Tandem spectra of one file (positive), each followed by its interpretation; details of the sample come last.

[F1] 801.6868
184.073 -> I=999; 801.678 -> I=331 (C46H94N2O6P+ precursor); 185.077 -> I=185; 799.662 -> I=185; 325.211 -> I=74;
377.322 -> I=72; 412.686 -> I=63; 519.260 -> I=61; 488.285 -> I=57; 447.290 -> I=54 (C23H44O6P+);
393.299 -> I=51; 661.664 -> I=51; 431.274 -> I=50; 496.356 -> I=50; 799.525 -> I=50;
608.169 -> I=50; 660.390 -> I=49; 800.114 -> I=49
Result: Level 3: SM 41:1;O2 | C46H93N2O6P | [M+H]+. Sum composition; the individual chains are not resolved. Retention 715 s.

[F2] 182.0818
136.075 -> I=999 (C8H10NO+ (CH2O2 lost)); 165.053 -> I=500 (C9H9O3+ (NH3 lost)); 119.049 -> I=272 (C8H7O+ (CH5NO2 lost)); 123.043 -> I=222 (C7H7O2+ (C2H5NO lost)); 147.042 -> I=202 (C9H7O2+ (H2O + NH3 lost));
166.057 -> I=160; 91.054 -> I=138 (C7H7+ (C2H5NO3 lost)); 163.049 -> I=129; 137.076 -> I=113; 95.047 -> I=99;
134.022 -> I=86 (C7H4NO2+ (C2H8O lost)); 182.081 -> I=82 (C9H12NO3+ precursor); 138.006 -> I=72; 133.016 -> I=70; 118.062 -> I=66;
148.047 -> I=63; 121.073 -> I=62; 138.060 -> I=62
Result: The ion is C9H12NO3+. Retention 26 s.
Ranked candidates for C9H11NO3 [M+H]+: Tyrosine, NC(Cc1ccc(O)cc1)C(=O)O: 24%; o-Tyrosine, NC(Cc1ccccc1O)C(=O)O: 10%; 3-Hydroxyphenylalanine, NC(Cc1cccc(O)c1)C(=O)O: 4%; none of these: 62%

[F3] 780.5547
780.546 -> I=999 (C42H80NNaO8P+ precursor); 184.073 -> I=768; 146.981 -> I=205 (C2H5NaO4P+); 495.342 -> I=152 (C25H52O7P+); 597.484 -> I=150;
721.475 -> I=144 (C39H71NaO8P+ (C3H9N lost)); 369.144 -> I=136; 777.386 -> I=136; 465.296 -> I=132; 644.201 -> I=132;
172.117 -> I=130; 414.949 -> I=128; 323.073 -> I=126; 634.379 -> I=124; 314.161 -> I=122;
468.331 -> I=120; 517.324 -> I=118; 438.312 -> I=114
Result: The ion is C42H80NNaO8P+. This ion alone may not settle the call. Retention 722 s.

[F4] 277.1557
277.153 -> I=999 (C15H21N2O3+ precursor); 136.075 -> I=728 (C8H10NO+); 120.080 -> I=544 (C8H10N+); 249.157 -> I=487 (C14H21N2O2+ (CO lost)); 107.049 -> I=305 (C7H7O+);
204.137 -> I=289 (C13H18NO+ (C2H3NO2 lost)); 119.049 -> I=226 (C8H7O+); 232.132 -> I=222 (C14H18NO2+ (CH3NO lost)); 171.115 -> I=182 (C13H15+); 103.055 -> I=161 (C8H7+);
250.165 -> I=144; 132.989 -> I=139; 134.062 -> I=135 (C8H8NO+); 163.095 -> I=104; 172.114 -> I=99;
241.039 -> I=99; 195.023 -> I=97; 177.071 -> I=94 (C14H9+)
Result: The ion is C15H21N2O3+. Retention 210 s.
Ranked candidates for C15H20N2O3 [M+H]+: Cyclo(Tyr-Leu), CC(C)CC1NC(=O)C(Cc2ccc(O)cc2)NC1=O: 10%; CCC(C)C1NC(=O)C(Cc2ccc(O)cc2)NC1=O: 7%; none of these: 83%

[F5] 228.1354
211.106 -> I=999 (C10H15N2O3+ (NH3 lost)); 141.102 -> I=324 (C7H13N2O+ (C3H5NO2 lost)); 169.096 -> I=224 (C8H13N2O2+ (C2H5NO lost)); 113.107 -> I=181 (C6H13N2+); 212.109 -> I=181;
228.133 -> I=105 (C10H18N3O3+ precursor); 142.104 -> I=78; 155.116 -> I=44 (C8H15N2O+ (C2H3NO2 lost)); 114.112 -> I=39; 113.033 -> I=38;
186.955 -> I=34; 183.106 -> I=31
Result: Likely formula C10H17N3O3 ([M+H]+, ion C10H18N3O3+). Retention 52 s.
Ranked candidates for C10H17N3O3 [M+H]+: Cordycedipeptide A, CCC(C)C1NC(=O)C(CC(N)=O)NC1=O: 39%; CC(C)CC1NC(=O)C(CC(N)=O)NC1=O: 20%; none of these: 41%

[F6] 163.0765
105.034 -> I=999 (C7H5O+ (C3H6O lost)); 163.074 -> I=443 (C10H11O2+ precursor); 161.097 -> I=89; 135.104 -> I=79; 106.036 -> I=74;
149.124 -> I=61; 124.989 -> I=54; 121.086 -> I=51; 120.081 -> I=50; 105.069 -> I=49 (C8H9+ (C2H2O2 lost));
117.068 -> I=49 (C9H9+ (CH2O2 lost)); 145.065 -> I=49 (C10H9O+ (H2O lost)); 146.085 -> I=48; 105.126 -> I=46; 128.985 -> I=45;
142.022 -> I=44; 135.969 -> I=42; 103.053 -> I=38
Result: Likely formula C10H10O2 ([M+H]+, ion C10H11O2+). Retention 575 s.
Ranked candidates for C10H10O2 [M+H]+: Benzoylacetone, CC(=O)CC(=O)c1ccccc1: 39%; Allyl benzoate, C=CCOC(=O)c1ccccc1: 9%; 1-(7-methoxycyclohepta-1,3,4,6-tetraen-1-yl)ethanone, COC1=CC=C=CC=C1C(C)=O: 6%; none of these: 46%

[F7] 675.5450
184.073 -> I=999; 675.542 -> I=372 (C37H76N2O6P+ precursor); 359.219 -> I=213; 537.521 -> I=185; 217.099 -> I=175;
673.524 -> I=170; 185.076 -> I=144; 673.649 -> I=128; 673.408 -> I=107; 538.530 -> I=100;
150.127 -> I=96 (C10H16N+); 125.000 -> I=95 (C2H6O4P+); 673.453 -> I=88; 672.398 -> I=83; 340.197 -> I=80;
673.576 -> I=75; 361.233 -> I=73; 373.195 -> I=70
Result: sphingomyelin; SM 32:1;O2; C37H75N2O6P; [M+H]+. Sum composition; the individual chains are not resolved. Retention 792 s.

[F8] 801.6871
184.073 -> I=999; 801.680 -> I=280 (C46H94N2O6P+ precursor); 329.248 -> I=198 (C22H33O2+); 185.078 -> I=196; 799.670 -> I=136;
569.392 -> I=121; 512.235 -> I=119; 452.288 -> I=110; 492.316 -> I=103; 196.117 -> I=101;
327.225 -> I=99; 696.465 -> I=99; 125.000 -> I=97 (C2H6O4P+); 407.266 -> I=97; 709.731 -> I=97;
740.420 -> I=97; 398.188 -> I=95; 497.132 -> I=95
Result: Lipid: SM 41:1;O2 (C46H93N2O6P, [M+H]+). Retention 690 s.

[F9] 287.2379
287.235 -> I=999 (C20H31O+ precursor); 161.097 -> I=569 (C11H13O+); 269.228 -> I=438 (C20H29+ (H2O lost)); 217.157 -> I=300 (C15H21O+ (C5H10 lost)); 187.147 -> I=228 (C14H19+);
234.135 -> I=166; 246.209 -> I=152; 202.166 -> I=146; 189.127 -> I=142 (C13H17O+ (C7H14 lost)); 123.116 -> I=134 (C9H15+);
151.114 -> I=132; 259.198 -> I=132; 245.190 -> I=128 (C17H25O+ (C3H6 lost)); 119.087 -> I=120; 170.110 -> I=116;
203.137 -> I=116; 260.211 -> I=116; 211.152 -> I=114
Result: The ion is C20H31O+. Retention 677 s.

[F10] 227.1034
209.091 -> I=999 (C10H13N2O3+ (H2O lost)); 181.096 -> I=498 (C9H13N2O2+ (CH2O2 lost)); 210.092 -> I=305; 227.100 -> I=247 (C10H15N2O4+ precursor); 125.070 -> I=146 (C6H9N2O+);
186.953 -> I=123; 182.097 -> I=122; 143.959 -> I=105; 151.037 -> I=100 (C8H7O3+ (C2H8N2O lost)); 188.024 -> I=88;
127.974 -> I=82; 153.069 -> I=81; 181.009 -> I=81; 111.963 -> I=79; 210.946 -> I=79;
153.104 -> I=78 (C8H13N2O+ (C2H2O3 lost)); 178.978 -> I=78; 181.948 -> I=77
Result: The ion is C10H15N2O4+. Retention 43 s.

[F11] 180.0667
162.054 -> I=999 (C9H8NO2+ (H2O lost)); 163.061 -> I=223; 180.068 -> I=155; 134.061 -> I=137 (C8H8NO+ (CH2O2 lost)); 152.096 -> I=114;
132.004 -> I=97; 106.065 -> I=92 (C7H8N+ (C2H2O3 lost)); 122.102 -> I=85; 140.960 -> I=84; 162.090 -> I=84;
123.069 -> I=83; 165.086 -> I=82; 91.043 -> I=80; 127.066 -> I=80; 164.062 -> I=79;
174.023 -> I=78; 175.027 -> I=78; 169.975 -> I=76
Result: Likely formula C9H9NO3 ([M+H]+, ion C9H10NO3+). Retention 281 s.
Ranked candidates for C9H9NO3 [M+H]+: Adrenochrome, CN1CC(O)C2=CC(=O)C(=O)C=C21: 23%; none of these: 77%

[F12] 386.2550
350.232 -> I=999 (C20H32NO4+ (2 H2O lost)); 275.201 -> I=327 (C18H27O2+); 368.242 -> I=324 (C20H34NO5+ (H2O lost)); 351.235 -> I=238; 322.237 -> I=234 (C19H32NO3+ (CH2O2 + H2O lost));
304.227 -> I=224 (C19H30NO2+ (CH6O4 lost)); 276.205 -> I=97; 257.188 -> I=96 (C18H25O+); 332.220 -> I=92 (C20H30NO3+ (3 H2O lost)); 369.247 -> I=92;
159.114 -> I=82; 131.085 -> I=77 (C10H11+); 171.117 -> I=71 (C13H15+); 135.116 -> I=63 (C10H15+); 157.101 -> I=63 (C12H13+);
145.100 -> I=61 (C11H13+); 293.205 -> I=54; 105.068 -> I=51 (C8H9+)
Result: Likely formula C20H35NO6 ([M+H]+, ion C20H36NO6+). Retention 385 s.

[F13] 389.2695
353.246 -> I=999 (C24H33O2+ (2 H2O lost)); 335.238 -> I=499 (C24H31O+ (3 H2O lost)); 371.255 -> I=439 (C24H35O3+ (H2O lost)); 157.099 -> I=346 (C12H13+); 354.244 -> I=256;
245.153 -> I=245 (C16H21O2+); 313.944 -> I=186; 227.138 -> I=178; 372.258 -> I=178; 223.143 -> I=159;
225.120 -> I=158; 330.989 -> I=156; 241.151 -> I=148; 257.151 -> I=144 (C17H21O2+); 211.148 -> I=139 (C16H19+);
358.033 -> I=128; 271.168 -> I=122 (C18H23O2+); 129.072 -> I=117
Result: The ion is C24H37O4+. Retention 394 s.

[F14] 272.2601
254.248 -> I=999 (C16H32NO+ (H2O lost)); 272.258 -> I=580 (C16H34NO2+ precursor); 255.250 -> I=141; 100.076 -> I=57 (C5H10NO+)
Result: Likely formula C16H33NO2 ([M+H]+, ion C16H34NO2+). Retention 437 s.
Ranked candidates for C16H33NO2 [M+H]+: CCCCCCCCCCCCN1CCOC(O)C1 (in silico): 11%; none of these: 89%

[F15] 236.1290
120.081 -> I=999 (C8H10N+ phenylalanine immonium); 166.086 -> I=853 (C9H12NO2+ (*NC(Cc1ccccc1)C(=O)O)); 121.084 -> I=122; 190.122 -> I=100 (C12H16NO+ (CH2O2 lost)); 167.089 -> I=89;
103.054 -> I=83 (C8H7+); 188.071 -> I=43; 104.058 -> I=38
Result: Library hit: Phe-C4:0; C13H17NO3; [M+H]+; CCCC(=O)NC(Cc1ccccc1)C(=O)O. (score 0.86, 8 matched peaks). Retention 293 s.

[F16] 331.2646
331.262 -> I=999 (C22H35O2+ precursor); 195.137 -> I=170 (C12H19O2+); 133.101 -> I=167 (C10H13+); 161.132 -> I=156 (C12H17+); 147.115 -> I=145 (C11H15+);
189.165 -> I=139 (C14H21+); 145.099 -> I=118 (C11H13+); 121.101 -> I=116 (C9H13+); 105.068 -> I=112; 95.085 -> I=109 (C7H11+);
251.193 -> I=107; 119.086 -> I=106 (C9H11+); 249.180 -> I=100; 203.179 -> I=96 (C15H23+); 175.149 -> I=93 (C13H19+);
247.172 -> I=89; 107.086 -> I=84 (C8H11+); 313.253 -> I=80 (C22H33O+ (H2O lost))
Result: The ion is C22H35O2+. Retention 720 s.

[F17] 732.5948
184.071 -> I=999 (C5H15NO4P+); 589.550 -> I=263; 644.000 -> I=227; 732.595 -> I=225 (C41H83NO7P+ precursor); 315.227 -> I=166;
730.569 -> I=148; 442.304 -> I=142; 592.565 -> I=142 (C38H74NO3+); 366.160 -> I=140; 449.275 -> I=140;
590.551 -> I=136 (C38H72NO3+); 732.586 -> I=132 (C41H83NO7P+ precursor); 592.613 -> I=130; 229.203 -> I=120; 540.560 -> I=120;
729.371 -> I=120; 489.296 -> I=118; 370.081 -> I=116
Result: Precursor ion composition C41H83NO7P+; no structure assigned. Retention 663 s.

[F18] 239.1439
239.142 -> I=999 (C17H19O+ precursor); 206.109 -> I=289; 169.101 -> I=261 (C13H13+ (C4H6O lost)); 156.093 -> I=168; 221.130 -> I=132 (C17H17+ (H2O lost));
191.085 -> I=126 (C15H11+ (C2H8O lost)); 183.116 -> I=112 (C14H15+ (C3H4O lost)); 155.086 -> I=93 (C12H11+ (C5H8O lost)); 195.118 -> I=91 (C15H15+ (C2H4O lost)); 197.131 -> I=89 (C15H17+ (C2H2O lost));
168.092 -> I=87; 153.069 -> I=82 (C12H9+ (C5H10O lost)); 157.100 -> I=79 (C12H13+ (C5H6O lost)); 183.079 -> I=78 (C13H11O+ (C4H8 lost)); 192.093 -> I=63;
205.097 -> I=59; 232.096 -> I=58; 186.125 -> I=55
Result: The ion is C17H19O+. Retention 562 s.

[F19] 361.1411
361.139 -> I=999 (C18H21N2O6+ precursor); 273.123 -> I=507 (C15H17N2O3+ (C3H4O3 lost)); 255.112 -> I=290 (C15H15N2O2+); 301.117 -> I=290 (C16H17N2O4+ (C2H4O2 lost)); 200.094 -> I=245;
333.142 -> I=216 (C17H21N2O5+ (CO lost)); 283.108 -> I=198 (C16H15N2O3+ (C2H6O3 lost)); 199.122 -> I=166 (C13H15N2+); 199.087 -> I=119 (C12H11N2O+); 213.100 -> I=108;
256.112 -> I=105; 227.118 -> I=103 (C14H15N2O+); 185.104 -> I=101; 271.105 -> I=89 (C15H15N2O3+ (C3H6O3 lost)); 334.147 -> I=85;
241.098 -> I=81 (C14H13N2O2+); 228.087 -> I=78 (C10H14NO5+); 274.129 -> I=71
Result: Likely formula C18H20N2O6 ([M+H]+, ion C18H21N2O6+). Retention 277 s.
Ranked candidates for C18H20N2O6 [M+H]+: CC1=C(CCC(=O)O)C(=Cc2[nH]c(C=O)c(C)c2CCC(=O)O)NC1=O (in silico): 9%; Cc1c(-c2[nH]c(C=O)c(CCC(=O)O)c2C)[nH]c(C=O)c1CCC(=O)O (in silico): 3%; Cc1c(C=O)[nH]c(-c2[nH]c(C=O)c(C)c2CCC(=O)O)c1CCC(=O)O (in silico): 3%; none of these: 85%

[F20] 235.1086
235.107 -> I=999 (C12H15N2O3+ precursor); 120.079 -> I=837 (C8H10N+); 207.111 -> I=609 (C11H15N2O2+ (CO lost)); 162.090 -> I=280 (C10H12NO+ (C2H3NO2 lost)); 144.082 -> I=264 (C10H10N+ (C2H5NO3 lost));
193.097 -> I=219 (C10H13N2O2+ (C2H2O lost)); 189.100 -> I=204 (C11H13N2O+ (CH2O2 lost)); 187.095 -> I=115; 115.050 -> I=107 (C4H7N2O2+); 121.082 -> I=105;
172.081 -> I=103; 119.070 -> I=102 (C5H11O3+); 130.997 -> I=102; 128.051 -> I=97 (C9H6N+); 159.053 -> I=97 (C9H7N2O+ (C3H8O2 lost));
173.071 -> I=96 (C10H9N2O+ (C2H6O2 lost)); 207.051 -> I=95; 159.093 -> I=93 (C10H11N2+ (C2H4O3 lost))
Result: Tentative composition C12H15N2O3+. Retention 79 s.
Ranked candidates for C12H14N2O3 [M+H]+: CYCLO(-PHE-SER), O=C1NC(Cc2ccccc2)C(=O)NC1CO: 13%; none of these: 87%

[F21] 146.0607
118.065 -> I=999 (C8H8N+ (CO lost)); 117.058 -> I=661; 146.059 -> I=294 (C9H8NO+ precursor); 91.054 -> I=163 (C7H7+ (C2HNO lost)); 119.066 -> I=152;
122.018 -> I=73; 104.007 -> I=70; 106.036 -> I=70; 93.059 -> I=61; 125.985 -> I=57;
90.046 -> I=53; 106.005 -> I=52; 124.009 -> I=50; 144.045 -> I=47; 135.102 -> I=43;
119.950 -> I=36
Result: The ion is C9H8NO+. Retention 232 s.

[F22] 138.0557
138.054 -> I=999 (C7H8NO2+ precursor); 120.044 -> I=115 (C7H6NO+ (H2O lost)); 93.058 -> I=66; 94.063 -> I=62; 92.054 -> I=35;
121.011 -> I=35; 121.030 -> I=33 (C7H5O2+ (NH3 lost)); 121.093 -> I=32; 106.065 -> I=28; 103.017 -> I=27;
110.062 -> I=27 (C6H8NO+ (CO lost)); 97.029 -> I=26 (C5H5O2+ (C2H3N lost)); 106.003 -> I=26; 136.109 -> I=26; 110.978 -> I=21;
122.031 -> I=17; 120.074 -> I=12
Result: The ion is C7H8NO2+. Retention 50 s.

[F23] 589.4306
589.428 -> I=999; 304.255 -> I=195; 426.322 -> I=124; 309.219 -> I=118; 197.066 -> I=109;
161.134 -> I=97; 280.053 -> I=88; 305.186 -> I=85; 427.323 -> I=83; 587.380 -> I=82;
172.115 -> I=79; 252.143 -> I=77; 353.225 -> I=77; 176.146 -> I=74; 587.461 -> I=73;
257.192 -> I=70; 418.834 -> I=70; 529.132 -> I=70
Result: No confident match or formula. Retention 698 s.

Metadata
Source given for the study: mixed oral bacterial isolates
Acquired on: maXis
Preparation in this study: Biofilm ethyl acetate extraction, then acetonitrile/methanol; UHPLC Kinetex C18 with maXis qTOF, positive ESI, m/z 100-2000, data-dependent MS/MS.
Material: biofilm extract
Project: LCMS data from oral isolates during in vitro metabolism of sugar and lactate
